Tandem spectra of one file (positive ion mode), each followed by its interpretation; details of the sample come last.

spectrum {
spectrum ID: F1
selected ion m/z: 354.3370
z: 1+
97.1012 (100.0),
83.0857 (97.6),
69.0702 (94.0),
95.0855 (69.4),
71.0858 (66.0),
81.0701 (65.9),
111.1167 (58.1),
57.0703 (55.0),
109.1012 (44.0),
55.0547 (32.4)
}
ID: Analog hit: FA 22:1 amide | [M+H]+ | delta +15.9949 | +O. Likely C22H43NO2, observed as [M+H]+. Suggests an extra oxygen (hydroxylated or oxidized form). Treat the relationship as a lead only. RT = 6.6 min.
Peak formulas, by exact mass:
  111.1167 C8H15+
  109.1012 C8H13+
  97.1012 C7H13+
  95.0855 C7H11+
  83.0857 C6H11+
  81.0701 C6H9+
  71.0858 C5H11+
  69.0702 C5H9+
  57.0703 C4H9+
  55.0547 C4H7+

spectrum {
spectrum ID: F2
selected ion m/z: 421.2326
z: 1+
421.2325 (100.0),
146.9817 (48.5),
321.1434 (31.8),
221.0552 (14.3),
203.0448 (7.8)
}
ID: C18H39NaO7P+; most likely C18H39O7P as [M+Na]+. No structure assigned. RT = 6.5 min.
Chance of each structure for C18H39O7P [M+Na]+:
  Tri(butoxyethyl)phosphate, CCCCOCCOP(=O)(OCCOCCCC)OCCOCCCC, p=0.17
  none of these, p=0.83
Peak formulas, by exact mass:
  421.2325 C18H39NaO7P+ precursor
  321.1434 C12H27NaO6P+
  221.0552 C6H15NaO5P+
  203.0448 C6H13NaO4P+
  146.9817 C2H5NaO4P+

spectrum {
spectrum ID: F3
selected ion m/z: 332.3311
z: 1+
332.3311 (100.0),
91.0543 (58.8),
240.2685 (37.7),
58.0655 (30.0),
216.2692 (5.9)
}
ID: [M]+ of C23H42N: Benzyl-dimethyl-tetradecylammonium, CCCCCCCCCCCCCC[N+](C)(C)Cc1ccccc1, or an isomer much like it. RT = 7.0 min.
Chance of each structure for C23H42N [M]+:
  Benzyl-dimethyl-tetradecylammonium, CCCCCCCCCCCCCC[N+](C)(C)Cc1ccccc1, p=0.96
  none of these, p=0.04
Peak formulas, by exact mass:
  332.3311 C23H42N+ precursor
  240.2685 C16H34N+ loss of C7H8
  91.0543 C7H7+
  58.0655 C3H8N+

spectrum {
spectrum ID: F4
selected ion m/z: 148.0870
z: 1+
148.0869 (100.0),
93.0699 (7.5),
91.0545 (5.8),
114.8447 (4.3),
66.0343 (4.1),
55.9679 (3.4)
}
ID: Composition C8H10N3+; not identified further. Possibly formed in the source. RT = 6.6 min.
Peak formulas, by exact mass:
  148.0869 C8H10N3+ precursor
  93.0699 C7H9+ loss of CHN3
  91.0545 C7H7+ loss of CH3N3
  66.0343 C4H4N+ loss of C4H6N2

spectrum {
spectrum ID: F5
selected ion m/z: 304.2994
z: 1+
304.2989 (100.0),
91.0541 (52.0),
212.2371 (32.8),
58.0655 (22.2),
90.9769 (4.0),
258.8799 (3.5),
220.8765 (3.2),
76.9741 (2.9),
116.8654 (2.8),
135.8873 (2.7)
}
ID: [M]+ of C21H38N: Benzododecinium, CCCCCCCCCCCC[N+](C)(C)Cc1ccccc1, or an isomer much like it. RT = 6.2 min.
Chance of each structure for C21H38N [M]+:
  Benzododecinium, CCCCCCCCCCCC[N+](C)(C)Cc1ccccc1, p=0.95
  none of these, p=0.05
Peak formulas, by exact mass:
  304.2989 C21H38N+ precursor
  212.2371 C14H30N+ loss of C7H8
  91.0541 C7H7+
  58.0655 C3H8N+

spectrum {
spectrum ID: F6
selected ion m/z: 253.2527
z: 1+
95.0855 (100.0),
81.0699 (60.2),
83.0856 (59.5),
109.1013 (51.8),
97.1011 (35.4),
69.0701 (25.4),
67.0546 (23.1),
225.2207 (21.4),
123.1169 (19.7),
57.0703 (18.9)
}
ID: Composition C17H33O+; not identified further. RT = 7.0 min.
Peak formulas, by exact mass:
  225.2207 C15H29O+ loss of C2H4
  123.1169 C9H15+
  109.1013 C8H13+
  97.1011 C7H13+
  95.0855 C7H11+
  83.0856 C6H11+
  81.0699 C6H9+
  69.0701 C5H9+
  67.0546 C5H7+
  57.0703 C4H9+

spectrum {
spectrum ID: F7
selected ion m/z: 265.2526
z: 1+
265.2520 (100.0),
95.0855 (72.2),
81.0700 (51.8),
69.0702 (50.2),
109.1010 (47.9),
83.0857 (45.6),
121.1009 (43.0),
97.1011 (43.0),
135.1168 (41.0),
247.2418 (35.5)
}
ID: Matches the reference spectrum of FA 18:1: C18H34O2, ion [M+H-H2O]+. The chain is known only by its carbons and double bonds. RT = 7.0 min.
Peak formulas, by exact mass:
  265.2520 C18H33O+ precursor
  247.2418 C18H31+ loss of H2O
  135.1168 C10H15+
  121.1009 C9H13+
  109.1010 C8H13+
  97.1011 C7H13+
  95.0855 C7H11+
  83.0857 C6H11+
  81.0700 C6H9+
  69.0702 C5H9+

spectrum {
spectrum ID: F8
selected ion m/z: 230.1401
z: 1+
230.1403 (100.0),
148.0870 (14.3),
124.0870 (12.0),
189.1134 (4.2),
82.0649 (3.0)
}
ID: Composition C12H16N5+; not identified further. Likely class: Diazines. RT = 6.6 min.
Peak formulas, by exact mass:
  230.1403 C12H16N5+ precursor
  189.1134 C10H13N4+ loss of C2H3N
  148.0870 C8H10N3+ loss of C4H6N2
  124.0870 C6H10N3+
  82.0649 C5H8N+

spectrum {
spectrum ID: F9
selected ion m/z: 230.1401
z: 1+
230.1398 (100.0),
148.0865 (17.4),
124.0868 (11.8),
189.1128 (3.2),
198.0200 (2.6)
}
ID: Composition C12H16N5+; not identified further. RT = 6.1 min.
Peak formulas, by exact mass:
  230.1398 C12H16N5+ precursor
  189.1128 C10H13N4+ loss of C2H3N
  148.0865 C8H10N3+ loss of C4H6N2
  124.0868 C6H10N3+

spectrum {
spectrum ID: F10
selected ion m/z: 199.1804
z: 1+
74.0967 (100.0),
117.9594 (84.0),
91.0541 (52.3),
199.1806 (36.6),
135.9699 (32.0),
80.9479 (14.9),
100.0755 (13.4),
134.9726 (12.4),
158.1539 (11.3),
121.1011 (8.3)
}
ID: C11H23N2O+; most likely C11H22N2O as [M+H]+. No structure assigned. RT = 7.4 min.
Chance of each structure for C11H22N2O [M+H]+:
  3-cyclohexyl-1,1-diethylurea, CCN(CC)C(=O)NC1CCCCC1, p=0.38
  none of these, p=0.62
Peak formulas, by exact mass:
  199.1806 C11H23N2O+ precursor
  158.1539 C9H20NO+ loss of C2H3N
  121.1011 C9H13+ loss of C2H10N2O
  100.0755 C5H10NO+ loss of C6H13N
  91.0541 C7H7+
  74.0967 C4H12N+

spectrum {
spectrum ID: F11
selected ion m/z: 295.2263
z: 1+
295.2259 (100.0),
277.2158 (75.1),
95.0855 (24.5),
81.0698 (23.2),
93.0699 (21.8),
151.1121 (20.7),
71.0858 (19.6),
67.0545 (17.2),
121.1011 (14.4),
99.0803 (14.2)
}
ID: Composition C18H31O3+; not identified further. RT = 6.0 min.
Peak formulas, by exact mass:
  295.2259 C18H31O3+ precursor
  277.2158 C18H29O2+ loss of H2O
  151.1121 C10H15O+
  121.1011 C9H13+
  99.0803 C6H11O+
  95.0855 C7H11+
  93.0699 C7H9+
  81.0698 C6H9+
  71.0858 C5H11+
  67.0545 C5H7+

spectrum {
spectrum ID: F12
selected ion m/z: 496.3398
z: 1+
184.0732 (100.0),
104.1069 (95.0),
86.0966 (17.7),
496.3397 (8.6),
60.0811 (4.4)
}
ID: Fragments are those of a lysophosphatidylcholine. Mass fits LPC 16:0, C24H50NO7P, as [M+H]+. RT = 6.2 min.
Peak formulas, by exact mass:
  496.3397 C24H51NO7P+ precursor
  184.0732 C5H15NO4P+
  104.1069 C5H14NO+
  86.0966 C5H12N+
  60.0811 C3H10N+

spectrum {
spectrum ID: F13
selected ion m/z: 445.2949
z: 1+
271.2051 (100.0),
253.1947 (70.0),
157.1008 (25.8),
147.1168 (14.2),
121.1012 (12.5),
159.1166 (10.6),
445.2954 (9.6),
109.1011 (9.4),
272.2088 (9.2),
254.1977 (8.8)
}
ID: Composition C27H41O5+; not identified further. RT = 6.1 min.
Peak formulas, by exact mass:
  445.2954 C27H41O5+ precursor
  271.2051 C19H27O+
  253.1947 C19H25+
  159.1166 C12H15+
  157.1008 C12H13+
  147.1168 C11H15+
  121.1012 C9H13+
  109.1011 C8H13+

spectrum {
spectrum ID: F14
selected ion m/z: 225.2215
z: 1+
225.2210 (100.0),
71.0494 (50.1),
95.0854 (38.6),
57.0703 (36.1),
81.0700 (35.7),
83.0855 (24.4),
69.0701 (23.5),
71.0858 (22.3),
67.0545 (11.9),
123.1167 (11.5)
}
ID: Composition C15H29O+; not identified further. RT = 6.9 min.
Peak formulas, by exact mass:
  225.2210 C15H29O+ precursor
  123.1167 C9H15+
  95.0854 C7H11+
  83.0855 C6H11+
  81.0700 C6H9+
  71.0858 C5H11+
  71.0494 C4H7O+
  69.0701 C5H9+
  67.0545 C5H7+
  57.0703 C4H9+

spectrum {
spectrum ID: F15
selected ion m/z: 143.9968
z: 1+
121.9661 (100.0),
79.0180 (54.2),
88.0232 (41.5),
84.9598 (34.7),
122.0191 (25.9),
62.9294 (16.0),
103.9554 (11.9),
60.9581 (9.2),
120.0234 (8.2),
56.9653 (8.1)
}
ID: Unknown. RT = 6.0 min

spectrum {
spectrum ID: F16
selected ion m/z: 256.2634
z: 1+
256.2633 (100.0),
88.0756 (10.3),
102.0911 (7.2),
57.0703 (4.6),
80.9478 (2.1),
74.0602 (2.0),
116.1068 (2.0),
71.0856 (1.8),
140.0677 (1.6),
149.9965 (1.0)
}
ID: [M+H]+ of C16H33NO: Palmitamide, CCCCCCCCCCCCCCCC(N)=O, or an isomer much like it. Likely class: Fatty Acyls. RT = 7.6 min.
Chance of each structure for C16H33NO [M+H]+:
  Palmitamide, CCCCCCCCCCCCCCCC(N)=O, p=0.92
  none of these, p=0.08
Peak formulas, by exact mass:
  256.2633 C16H34NO+ precursor
  116.1068 C6H14NO+
  102.0911 C5H12NO+
  88.0756 C4H10NO+
  74.0602 C3H8NO+
  71.0856 C5H11+
  57.0703 C4H9+

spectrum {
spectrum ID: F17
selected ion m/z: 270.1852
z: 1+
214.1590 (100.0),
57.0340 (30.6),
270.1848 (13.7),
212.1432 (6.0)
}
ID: C18H24NO+; most likely C18H23NO as [M+H]+. No structure assigned. RT = 6.9 min.
Peak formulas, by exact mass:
  270.1848 C18H24NO+ precursor
  214.1590 C15H20N+ loss of C3H4O
  212.1432 C15H18N+ loss of C3H6O
  57.0340 C3H5O+

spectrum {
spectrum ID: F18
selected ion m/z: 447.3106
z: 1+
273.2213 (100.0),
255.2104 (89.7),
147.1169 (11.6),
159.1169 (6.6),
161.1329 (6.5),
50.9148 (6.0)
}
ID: Composition C27H43O5+; not identified further. Likely class: Steroids and steroid derivatives. RT = 6.6 min.
Peak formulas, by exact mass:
  273.2213 C19H29O+
  255.2104 C19H27+
  161.1329 C12H17+
  159.1169 C12H15+
  147.1169 C11H15+

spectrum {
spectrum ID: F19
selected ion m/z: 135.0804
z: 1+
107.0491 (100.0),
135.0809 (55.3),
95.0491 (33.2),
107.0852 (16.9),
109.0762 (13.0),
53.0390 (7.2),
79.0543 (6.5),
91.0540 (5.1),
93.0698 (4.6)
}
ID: Composition C9H11O+; not identified further. RT = 7.4 min.
Peak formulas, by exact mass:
  135.0809 C9H11O+ precursor
  107.0852 C8H11+ loss of CO
  107.0491 C7H7O+ loss of C2H4
  95.0491 C6H7O+ loss of C3H4
  93.0698 C7H9+ loss of C2H2O
  91.0540 C7H7+ loss of C2H4O
  79.0543 C6H7+ loss of C3H4O
  53.0390 C4H5+ loss of C5H6O

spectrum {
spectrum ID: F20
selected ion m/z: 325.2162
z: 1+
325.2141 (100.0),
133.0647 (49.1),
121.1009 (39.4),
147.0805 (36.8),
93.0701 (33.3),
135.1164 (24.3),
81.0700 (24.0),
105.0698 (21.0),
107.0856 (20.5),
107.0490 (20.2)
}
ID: Composition C22H29O2+; not identified further. RT = 6.1 min.
Peak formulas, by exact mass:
  325.2141 C22H29O2+ precursor
  147.0805 C10H11O+
  135.1164 C10H15+
  133.0647 C9H9O+
  121.1009 C9H13+
  107.0856 C8H11+
  107.0490 C7H7O+
  105.0698 C8H9+
  93.0701 C7H9+
  81.0700 C6H9+

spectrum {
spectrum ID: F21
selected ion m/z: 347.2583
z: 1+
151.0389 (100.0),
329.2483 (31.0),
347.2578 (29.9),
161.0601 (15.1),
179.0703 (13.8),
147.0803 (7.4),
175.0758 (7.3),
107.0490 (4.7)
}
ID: C22H35O3+; most likely C22H34O3 as [M+H]+. No structure assigned. RT = 6.8 min.
Chance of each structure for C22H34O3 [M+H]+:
  Ginkgolic acid, CCCCCCC=CCCCCCCCc1cccc(O)c1C(=O)O, p=0.30
  none of these, p=0.70
Peak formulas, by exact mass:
  347.2578 C22H35O3+ precursor
  329.2483 C22H33O2+ loss of H2O
  179.0703 C10H11O3+
  175.0758 C11H11O2+
  161.0601 C10H9O2+
  151.0389 C8H7O3+
  147.0803 C10H11O+
  107.0490 C7H7O+

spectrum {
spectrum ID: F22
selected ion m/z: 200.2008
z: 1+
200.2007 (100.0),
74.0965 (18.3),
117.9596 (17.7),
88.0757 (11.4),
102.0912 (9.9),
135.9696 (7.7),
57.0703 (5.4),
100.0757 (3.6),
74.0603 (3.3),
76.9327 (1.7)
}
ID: C12H26NO+; most likely C12H25NO as [M+H]+. No structure assigned. RT = 5.9 min.
Chance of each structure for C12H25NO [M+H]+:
  N,N-diethyloctanamide, CCCCCCCC(=O)N(CC)CC, p=0.09
  Dodecanamide, CCCCCCCCCCCC(N)=O, p=0.07
  none of these, p=0.84
Peak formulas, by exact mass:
  200.2007 C12H26NO+ precursor
  102.0912 C5H12NO+ loss of C7H14
  100.0757 C5H10NO+
  88.0757 C4H10NO+
  74.0965 C4H12N+
  74.0603 C3H8NO+
  57.0703 C4H9+

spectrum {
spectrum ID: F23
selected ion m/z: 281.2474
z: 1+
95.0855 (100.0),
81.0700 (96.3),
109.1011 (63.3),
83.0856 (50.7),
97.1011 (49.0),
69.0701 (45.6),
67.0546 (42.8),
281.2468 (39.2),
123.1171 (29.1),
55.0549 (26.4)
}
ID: Composition C18H33O2+; not identified further. RT = 7.0 min.
Peak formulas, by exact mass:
  281.2468 C18H33O2+ precursor
  123.1171 C9H15+
  109.1011 C8H13+
  97.1011 C7H13+
  95.0855 C7H11+
  83.0856 C6H11+
  81.0700 C6H9+
  69.0701 C5H9+
  67.0546 C5H7+
  55.0549 C4H7+

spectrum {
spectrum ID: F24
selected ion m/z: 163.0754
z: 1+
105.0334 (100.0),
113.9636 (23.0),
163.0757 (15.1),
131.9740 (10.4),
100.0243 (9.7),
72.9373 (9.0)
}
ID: Composition C10H11O2+; not identified further. RT = 6.5 min.
Chance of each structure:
  Benzoylacetone, CC(=O)CC(=O)c1ccccc1 as [M+H]+, p=0.30
  Allyl benzoate, C=CCOC(=O)c1ccccc1 as [M+H]+, p=0.06
  2-hydroxypropyl benzoate, CC(O)COC(=O)c1ccccc1 as [M+H-H2O]+, p=0.05
  3-hydroxypropyl benzoate, O=C(OCCCO)c1ccccc1 as [M+H-H2O]+, p=0.03
  none of these, p=0.56
Peak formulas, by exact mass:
  163.0757 C10H11O2+ precursor
  105.0334 C7H5O+ loss of C3H6O

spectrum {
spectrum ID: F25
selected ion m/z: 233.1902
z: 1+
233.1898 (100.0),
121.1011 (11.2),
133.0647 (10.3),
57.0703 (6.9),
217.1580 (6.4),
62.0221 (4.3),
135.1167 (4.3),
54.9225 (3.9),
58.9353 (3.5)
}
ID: Composition C16H25O+; not identified further. RT = 6.9 min.
Peak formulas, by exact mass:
  233.1898 C16H25O+ precursor
  217.1580 C15H21O+ loss of CH4
  135.1167 C10H15+ loss of C6H10O
  133.0647 C9H9O+
  121.1011 C9H13+
  57.0703 C4H9+

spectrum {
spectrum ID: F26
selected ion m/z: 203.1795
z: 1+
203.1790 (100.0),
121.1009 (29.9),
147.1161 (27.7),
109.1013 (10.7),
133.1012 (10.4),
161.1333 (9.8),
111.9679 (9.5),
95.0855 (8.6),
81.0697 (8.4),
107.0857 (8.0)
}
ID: Composition C15H23+; not identified further. RT = 5.9 min.
Peak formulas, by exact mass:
  203.1790 C15H23+ precursor
  161.1333 C12H17+ loss of C3H6
  147.1161 C11H15+ loss of C4H8
  133.1012 C10H13+ loss of C5H10
  121.1009 C9H13+ loss of C6H10
  109.1013 C8H13+ loss of C7H10
  107.0857 C8H11+ loss of C7H12
  95.0855 C7H11+
  81.0697 C6H9+

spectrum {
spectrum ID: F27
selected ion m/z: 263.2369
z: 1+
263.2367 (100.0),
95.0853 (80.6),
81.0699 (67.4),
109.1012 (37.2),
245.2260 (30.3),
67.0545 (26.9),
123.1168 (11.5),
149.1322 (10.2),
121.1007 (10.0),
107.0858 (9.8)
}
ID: Composition C18H31O+; not identified further. RT = 7.0 min.
Peak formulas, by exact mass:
  263.2367 C18H31O+ precursor
  245.2260 C18H29+ loss of H2O
  149.1322 C11H17+
  123.1168 C9H15+
  121.1007 C9H13+
  109.1012 C8H13+
  107.0858 C8H11+
  95.0853 C7H11+
  81.0699 C6H9+
  67.0545 C5H7+

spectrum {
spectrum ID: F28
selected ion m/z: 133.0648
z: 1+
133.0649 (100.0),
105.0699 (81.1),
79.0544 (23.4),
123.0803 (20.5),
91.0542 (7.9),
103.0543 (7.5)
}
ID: Composition C9H9O+; not identified further. RT = 6.3 min.
Peak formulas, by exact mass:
  133.0649 C9H9O+ precursor
  105.0699 C8H9+ loss of CO
  103.0543 C8H7+ loss of CH2O
  91.0542 C7H7+ loss of C2H2O
  79.0544 C6H7+ loss of C3H2O

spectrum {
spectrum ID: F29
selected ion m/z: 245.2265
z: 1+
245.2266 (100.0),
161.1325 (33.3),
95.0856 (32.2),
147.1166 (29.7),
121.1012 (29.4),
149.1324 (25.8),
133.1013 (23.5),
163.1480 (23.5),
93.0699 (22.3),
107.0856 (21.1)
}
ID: Composition C18H29+; not identified further. Possibly formed in the source. RT = 7.0 min.
Peak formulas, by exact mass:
  245.2266 C18H29+ precursor
  163.1480 C12H19+ loss of C6H10
  161.1325 C12H17+ loss of C6H12
  149.1324 C11H17+ loss of C7H12
  147.1166 C11H15+ loss of C7H14
  133.1013 C10H13+
  121.1012 C9H13+
  107.0856 C8H11+
  95.0856 C7H11+
  93.0699 C7H9+

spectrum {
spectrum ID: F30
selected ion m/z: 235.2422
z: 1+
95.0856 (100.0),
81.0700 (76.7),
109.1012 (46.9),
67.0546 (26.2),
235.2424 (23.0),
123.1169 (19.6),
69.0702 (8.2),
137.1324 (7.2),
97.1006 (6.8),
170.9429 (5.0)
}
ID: Composition C17H31+; not identified further. RT = 7.0 min.
Chance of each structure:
  heptadeca-8,10-dien-7-ol, CCCCCCC=CC=CC(O)CCCCCC as [M+H-H2O]+, p=0.13
  heptadeca-9,11-dien-8-ol, CCCCCC=CC=CC(O)CCCCCCC as [M+H-H2O]+, p=0.13
  heptadeca-7,9-dien-6-ol, CCCCCCCC=CC=CC(O)CCCCC as [M+H-H2O]+, p=0.13
  3Z,6Z,9Z-Heptadecatriene, CCC=CCC=CCC=CCCCCCCC as [M+H]+, p=0.08
  none of these, p=0.53
Peak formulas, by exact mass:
  235.2424 C17H31+ precursor
  137.1324 C10H17+ loss of C7H14
  123.1169 C9H15+
  109.1012 C8H13+
  97.1006 C7H13+
  95.0856 C7H11+
  81.0700 C6H9+
  69.0702 C5H9+
  67.0546 C5H7+

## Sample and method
Species: Homo sapiens
Instrument: Q Exactive
Preparation in this study: Plasma extracted with methanol-water (4:1) with sulfa-drug internal standards; reverse-phase C18 LC-MS/MS on Q Exactive, positive electrospray.
Sample metadata: material: blood plasma; extract: methanol-water (4:1); sampling clock time: 11:15; clinical group: sleep deprivation; time: Visit1; method: C18 positive mode Q Exactive
Project: ONR Primary - Human-Plasma
MassIVE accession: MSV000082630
